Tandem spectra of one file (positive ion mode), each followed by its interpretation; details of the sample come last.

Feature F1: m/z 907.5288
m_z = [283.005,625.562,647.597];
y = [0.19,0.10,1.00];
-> Lipid PI 38:5 (C47H81O13P, [M+Na]+); chains and positions are not fixed. Another ion of the same compound would help confirm this. Estimated probability 0.91. Retention time: 48.1 min.
Assigned peaks: 647.597: C42H79O4+

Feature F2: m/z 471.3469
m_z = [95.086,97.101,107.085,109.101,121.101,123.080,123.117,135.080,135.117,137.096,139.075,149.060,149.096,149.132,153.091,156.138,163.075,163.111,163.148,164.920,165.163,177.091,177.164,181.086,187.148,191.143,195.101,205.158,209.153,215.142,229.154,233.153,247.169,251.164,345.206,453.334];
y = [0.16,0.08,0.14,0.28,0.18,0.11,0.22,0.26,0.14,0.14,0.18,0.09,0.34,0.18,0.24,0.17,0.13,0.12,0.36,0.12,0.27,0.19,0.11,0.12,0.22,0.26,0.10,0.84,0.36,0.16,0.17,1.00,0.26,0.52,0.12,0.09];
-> Composition C30H47O4+; not identified further. Estimated probability 0.98. Retention time: 33.2 min.
Assigned peaks: 95.086: C7H11+; 97.101: C7H13+; 107.085: C8H11+; 109.101: C8H13+; 121.101: C9H13+; 123.080: C8H11O+; 123.117: C9H15+; 135.080: C9H11O+; 135.117: C10H15+; 137.096: C9H13O+; 139.075: C8H11O2+; 149.060: C9H9O2+; 149.096: C10H13O+; 149.132: C11H17+; 153.091: C9H13O2+; 163.075: C10H11O2+; 163.111: C11H15O+; 163.148: C12H19+; 165.163: C12H21+; 177.091: C11H13O2+; 177.164: C13H21+; 181.086: C10H13O3+; 187.148: C14H19+; 191.143: C13H19O+; 195.101: C11H15O3+; 205.158: C14H21O+; 209.153: C13H21O2+; 215.142: C15H19O+; 233.153: C15H21O2+; 247.169: C16H23O2+; 251.164: C15H23O3+; 345.206: C21H29O4+; 453.334: C30H45O3+ loss of H2O

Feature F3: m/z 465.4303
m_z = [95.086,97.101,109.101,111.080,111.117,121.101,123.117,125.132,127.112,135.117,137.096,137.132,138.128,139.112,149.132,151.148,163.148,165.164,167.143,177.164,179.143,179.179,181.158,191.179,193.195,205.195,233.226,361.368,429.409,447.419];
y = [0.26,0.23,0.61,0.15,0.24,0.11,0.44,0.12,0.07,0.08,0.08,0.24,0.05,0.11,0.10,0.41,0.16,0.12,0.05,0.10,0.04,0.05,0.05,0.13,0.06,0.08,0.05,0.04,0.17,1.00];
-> Composition C30H57O3+; not identified further. Estimated probability 0.97. Retention time: 33.1 min.
Assigned peaks: 95.086: C7H11+; 97.101: C7H13+; 109.101: C8H13+; 111.080: C7H11O+; 111.117: C8H15+; 121.101: C9H13+; 123.117: C9H15+; 125.132: C9H17+; 127.112: C8H15O+; 135.117: C10H15+; 137.096: C9H13O+; 137.132: C10H17+; 139.112: C9H15O+; 149.132: C11H17+; 151.148: C11H19+; 163.148: C12H19+; 165.164: C12H21+; 167.143: C11H19O+; 177.164: C13H21+; 179.143: C12H19O+; 179.179: C13H23+; 181.158: C12H21O+; 191.179: C14H23+; 193.195: C14H25+; 205.195: C15H25+; 233.226: C17H29+; 429.409: C30H53O+ loss of 2 H2O; 447.419: C30H55O2+ loss of H2O

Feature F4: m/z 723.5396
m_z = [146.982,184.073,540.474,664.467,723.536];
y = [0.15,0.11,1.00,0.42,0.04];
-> Lipid SM 34:2;O2 (C39H77N2O6P, [M+Na]+); chains and positions are not fixed. Estimated probability 0.98. Retention time: 48.6 min.
Assigned peaks: 146.982: C2H5NaO4P+; 664.467: C36H68NNaO6P+ loss of C3H9N; 723.536: precursor

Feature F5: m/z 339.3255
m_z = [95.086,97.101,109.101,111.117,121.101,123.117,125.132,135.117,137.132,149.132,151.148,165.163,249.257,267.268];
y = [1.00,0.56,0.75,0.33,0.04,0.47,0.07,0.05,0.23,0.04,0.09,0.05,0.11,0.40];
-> Ion C22H43O2+, likely [M+H]+ of C22H42O2; structure open. Estimated probability 0.70. Retention time: 43.5 min.
Assigned peaks: 95.086: C7H11+; 97.101: C7H13+; 109.101: C8H13+; 111.117: C8H15+; 121.101: C9H13+; 123.117: C9H15+; 125.132: C9H17+; 135.117: C10H15+; 137.132: C10H17+; 149.132: C11H17+; 151.148: C11H19+; 165.163: C12H21+; 249.257: C18H33+ loss of C4H10O2; 267.268: C18H35O+ loss of C4H8O

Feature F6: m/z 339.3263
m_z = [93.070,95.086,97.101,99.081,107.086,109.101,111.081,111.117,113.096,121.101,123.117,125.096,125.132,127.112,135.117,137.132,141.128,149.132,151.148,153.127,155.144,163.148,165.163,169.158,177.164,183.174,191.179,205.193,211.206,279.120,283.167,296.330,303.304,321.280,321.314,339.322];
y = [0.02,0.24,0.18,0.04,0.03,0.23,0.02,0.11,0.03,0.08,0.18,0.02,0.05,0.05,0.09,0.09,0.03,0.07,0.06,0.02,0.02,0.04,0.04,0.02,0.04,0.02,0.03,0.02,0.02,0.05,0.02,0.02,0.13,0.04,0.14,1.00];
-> Tentative: FA 22:1 (C22H42O2, [M+H]+). Retention time: 33.4 min.
Assigned peaks: 93.070: C7H9+; 95.086: C7H11+; 97.101: C7H13+; 99.081: C6H11O+; 107.086: C8H11+; 109.101: C8H13+; 111.081: C7H11O+; 111.117: C8H15+; 113.096: C7H13O+; 121.101: C9H13+; 123.117: C9H15+; 125.132: C9H17+; 127.112: C8H15O+; 135.117: C10H15+; 137.132: C10H17+; 141.128: C9H17O+; 149.132: C11H17+; 151.148: C11H19+; 163.148: C12H19+; 165.163: C12H21+; 177.164: C13H21+; 303.304: C22H39+ loss of 2 H2O; 321.314: C22H41O+ loss of H2O; 339.322: precursor

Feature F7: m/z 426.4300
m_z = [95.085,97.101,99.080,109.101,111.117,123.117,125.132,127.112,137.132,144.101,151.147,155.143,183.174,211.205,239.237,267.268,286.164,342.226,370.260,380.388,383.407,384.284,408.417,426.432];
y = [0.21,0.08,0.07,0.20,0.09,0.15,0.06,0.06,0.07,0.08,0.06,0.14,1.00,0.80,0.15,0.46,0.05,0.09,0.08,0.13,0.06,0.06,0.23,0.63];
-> Composition C27H56NO2+; not identified further. Estimated probability 0.97. Retention time: 39.1 min.
Assigned peaks: 95.085: C7H11+; 97.101: C7H13+; 99.080: C6H11O+; 109.101: C8H13+; 111.117: C8H15+; 123.117: C9H15+; 125.132: C9H17+; 127.112: C8H15O+; 137.132: C10H17+; 144.101: C7H14NO2+; 151.147: C11H19+; 155.143: C10H19O+; 183.174: C12H23O+; 211.205: C14H27O+; 239.237: C16H31O+; 267.268: C18H35O+; 380.388: C25H50NO+ loss of C2H6O; 408.417: C27H54NO+ loss of H2O; 426.432: precursor

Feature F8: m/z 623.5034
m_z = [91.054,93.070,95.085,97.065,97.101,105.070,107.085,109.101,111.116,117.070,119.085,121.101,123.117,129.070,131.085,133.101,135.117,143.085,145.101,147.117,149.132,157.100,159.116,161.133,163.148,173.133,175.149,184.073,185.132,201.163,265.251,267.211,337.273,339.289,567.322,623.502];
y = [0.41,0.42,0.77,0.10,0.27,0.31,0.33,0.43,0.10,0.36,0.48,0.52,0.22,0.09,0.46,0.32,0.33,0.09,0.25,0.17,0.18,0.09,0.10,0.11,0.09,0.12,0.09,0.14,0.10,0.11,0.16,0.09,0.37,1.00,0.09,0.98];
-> Ion C41H67O4+, likely [M+H-H2O]+ of C41H68O5; structure open. Class: Glycerolipids. Estimated probability 0.95. Retention time: 44.7 min.
Assigned peaks: 91.054: C7H7+; 93.070: C7H9+; 95.085: C7H11+; 97.065: C6H9O+; 97.101: C7H13+; 105.070: C8H9+; 107.085: C8H11+; 109.101: C8H13+; 111.116: C8H15+; 117.070: C9H9+; 119.085: C9H11+; 121.101: C9H13+; 123.117: C9H15+; 129.070: C10H9+; 131.085: C10H11+; 133.101: C10H13+; 135.117: C10H15+; 143.085: C11H11+; 145.101: C11H13+; 147.117: C11H15+; 149.132: C11H17+; 157.100: C12H13+; 159.116: C12H15+; 161.133: C12H17+; 163.148: C12H19+; 173.133: C13H17+; 175.149: C13H19+; 184.073: C9H12O4+•; 185.132: C14H17+; 201.163: C15H21+; 265.251: C18H33O+; 267.211: C20H27+; 337.273: C21H37O3+; 339.289: C21H39O3+; 623.502: precursor

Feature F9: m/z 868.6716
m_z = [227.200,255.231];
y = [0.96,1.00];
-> Ion C46H94NO13+, likely [M+NH4]+ of C46H90O13; structure open. Class: Glycerolipids. Estimated probability 0.93. Retention time: 45.9 min.
Ranked candidates for C46H90O13 [M+NH4]+: 0.22 CCCCCCCCCCCCCC(=O)OCCOCCOCCOCCOCCOCCOCCOCCOCCOCCOC(=O)CCCCCCCCCCC (in silico); 0.78 other
Assigned peaks: 227.200: C14H27O2+; 255.231: C16H31O2+

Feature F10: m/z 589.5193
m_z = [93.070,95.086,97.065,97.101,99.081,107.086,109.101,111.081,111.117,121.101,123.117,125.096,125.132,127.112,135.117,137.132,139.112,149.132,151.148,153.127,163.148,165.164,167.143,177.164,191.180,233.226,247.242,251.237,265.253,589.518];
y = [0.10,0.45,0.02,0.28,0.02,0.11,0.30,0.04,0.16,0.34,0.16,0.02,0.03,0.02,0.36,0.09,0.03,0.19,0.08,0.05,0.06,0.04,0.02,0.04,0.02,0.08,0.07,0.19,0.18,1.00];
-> Ion C38H69O4+, likely [M+H-H2O]+ of C38H70O5; structure open. Class: Glycerolipids. Estimated probability 0.94. Retention time: 49.6 min.
Assigned peaks: 93.070: C7H9+; 95.086: C7H11+; 97.065: C6H9O+; 97.101: C7H13+; 99.081: C6H11O+; 107.086: C8H11+; 109.101: C8H13+; 111.081: C7H11O+; 111.117: C8H15+; 121.101: C9H13+; 123.117: C9H15+; 125.096: C8H13O+; 125.132: C9H17+; 127.112: C8H15O+; 135.117: C10H15+; 137.132: C10H17+; 139.112: C9H15O+; 149.132: C11H17+; 151.148: C11H19+; 153.127: C10H17O+; 163.148: C12H19+; 165.164: C12H21+; 167.143: C11H19O+; 177.164: C13H21+; 191.180: C14H23+; 233.226: C17H29+; 247.242: C18H31+; 251.237: C17H31O+; 265.253: C18H33O+; 589.518: precursor

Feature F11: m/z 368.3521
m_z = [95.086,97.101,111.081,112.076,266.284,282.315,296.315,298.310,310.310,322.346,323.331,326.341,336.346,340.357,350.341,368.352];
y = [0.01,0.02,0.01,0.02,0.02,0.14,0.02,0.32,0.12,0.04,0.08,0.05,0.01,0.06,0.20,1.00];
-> C23H46NO2+ fits the precursor and fragments; [M+H]+ of C23H45NO2. Structure not assigned. Retention time: 35.8 min.
Assigned peaks: 95.086: C7H11+; 97.101: C7H13+; 111.081: C7H11O+; 112.076: C6H10NO+; 266.284: C18H36N+; 282.315: C19H40N+ loss of C4H6O2; 298.310: C19H40NO+ loss of C4H6O; 310.310: C20H40NO+ loss of C3H6O; 322.346: C22H44N+ loss of CH2O2; 323.331: C22H43O+ loss of CH3NO; 326.341: C21H44NO+ loss of C2H2O; 340.357: C22H46NO+ loss of CO; 350.341: C23H44NO+ loss of H2O; 368.352: precursor

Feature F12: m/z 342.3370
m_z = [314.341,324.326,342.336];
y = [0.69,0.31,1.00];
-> Ion C21H44NO2+, likely [M+H]+ of C21H43NO2; structure open. Estimated probability 0.89. Retention time: 34.2 min.
Assigned peaks: 314.341: C20H44NO+ loss of CO; 324.326: C21H42NO+ loss of H2O; 342.336: precursor

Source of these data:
Sample origin: Homo sapiens
Mass spectrometer: LTQ Orbitrap Velos
This injection: treatment: mock infection (control); time: 36 h; method: lipidomics LC-MS/MS, HSST3 column, positive mode; material: primary lung fibroblasts
Study: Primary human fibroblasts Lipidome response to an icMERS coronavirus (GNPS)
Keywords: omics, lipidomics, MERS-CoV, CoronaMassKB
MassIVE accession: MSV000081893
